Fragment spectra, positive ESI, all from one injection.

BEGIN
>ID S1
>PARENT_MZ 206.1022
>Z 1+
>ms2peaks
(75.0100 3)
(76.0760 49) C3H10NO+
(84.0447 6) C4H6NO+
(85.0648 3)
(86.0605 3)
(87.0441 7) C4H7O2+
(95.0491 4)
(102.0551 35) C4H8NO2+
(103.0756 3)
(104.0707 20) C4H10NO2+
(108.0118 3)
(115.0757 3)
(116.0707 12) C5H10NO2+
(132.0656 100) C5H10NO3+
(144.0807 4)
(160.1121 9)
(163.0999 4)
(170.0816 4)
(170.1177 14)
(173.1579 3)
(176.0474 9)
(188.0915 6) C8H14NO4+
(188.1068 14)
(188.1277 18)
(206.1014 23) precursor
END
Likely formula C8H15NO5 ([M+H]+, ion C8H16NO5+). Likely class: Carboxylic acids and derivatives. Observed at 0.5 min.

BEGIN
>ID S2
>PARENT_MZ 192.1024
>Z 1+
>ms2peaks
(86.0600 2) C4H8NO+
(87.0441 1)
(100.0757 1)
(104.0706 1)
(105.0696 1)
(119.0491 4) C8H7O+
(132.0805 1)
(133.0649 3) C9H9O+
(146.0960 2) C10H12N+
(148.0757 3) C9H10NO+
(149.0835 31) C9H11NO+•
(164.1073 2) C10H14NO+
(174.0549 1)
(174.0784 1)
(174.0901 4)
(177.0783 4) C10H11NO2+•
(192.1017 100) precursor
END
Ion formula C11H14NO2+; adduct and structure open. Observed at 0.6 min.

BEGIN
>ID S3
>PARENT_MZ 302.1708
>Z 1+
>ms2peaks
(84.0444 3)
(97.0285 5) C5H5O2+
(98.0601 3)
(99.0441 5) C5H7O2+
(112.0867 3)
(117.0546 2)
(121.0396 3)
(127.0387 5) C6H7O3+
(144.0654 6) C6H10NO3+
(145.0493 4)
(150.0666 3)
(164.0816 5) C8H10N3O+
(169.0603 4)
(173.0805 6) C8H13O4+
(198.9849 5)
(202.1084 5)
(220.1079 3)
(238.1188 19) C11H16N3O3+
(256.1292 100) C11H18N3O4+
(284.1606 99) C13H22N3O4+
(302.1703 64) precursor
END
Formula C13H23N3O5 ([M+H]+), rings plus double bonds: 4. No structure assigned. Observed at 0.5 min.

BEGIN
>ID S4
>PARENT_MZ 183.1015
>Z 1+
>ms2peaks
(79.0543 6) C6H7+
(81.0701 9) C6H9+
(83.0494 6) C5H7O+
(91.0543 6) C7H7+
(93.0700 9) C7H9+
(95.0492 100) C6H7O+
(95.0856 18) C7H11+
(97.0648 16) C6H9O+
(99.0442 23) C5H7O2+
(105.0702 9) C8H9+
(109.0648 26) C7H9O+
(109.1015 7) C8H13+
(111.0800 6) C7H11O+
(119.0855 14) C9H11+
(123.0441 31) C7H7O2+
(123.0804 49) C8H11O+
(125.0598 22) C7H9O2+
(127.0750 5) C7H11O2+
(137.0600 32) C8H9O2+
(137.0962 20) C9H13O+
(140.0468 7)
(147.0805 17) C10H11O+
(153.0898 5)
(155.0703 12) C8H11O3+
(155.1061 4) C9H15O2+
(165.0542 14)
(165.0909 33) C10H13O2+
(183.1010 55) precursor
END
Likely formula C10H14O3 ([M+H]+, ion C10H15O3+). Observed at 0.5 min.

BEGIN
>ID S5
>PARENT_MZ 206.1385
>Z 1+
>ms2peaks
(76.0759 100) C3H10NO+
(84.0446 4) C4H6NO+
(85.0649 8) C5H9O+
(86.0601 2) C4H8NO+
(87.0443 4)
(95.0493 9) C6H7O+
(102.0550 31) C4H8NO2+
(103.0753 6) C5H11O2+
(104.0706 6)
(113.0595 3) C6H9O2+
(124.0757 2) C7H10NO+
(132.0655 11)
(144.0816 3)
(153.0911 2)
(160.0981 3)
(160.1122 6)
(170.1177 24) C9H16NO2+
(176.0476 4)
(188.1077 6)
(188.1281 41) C9H18NO3+
(206.1387 76) precursor
END
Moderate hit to Dexpanthenol, OCC(C)(C)C(O)C(=O)NCCCO; C9H19NO4 as [M+H]+. The formula is firmer than the structure. Class: Fatty Acyls. Observed at 0.6 min.

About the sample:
Species named by the depositors: Homo sapiens
Mass spectrometer: Q Exactive
Material: surface swab
Extract: ethanol
Setting: house
Study: Homechem LCMS data
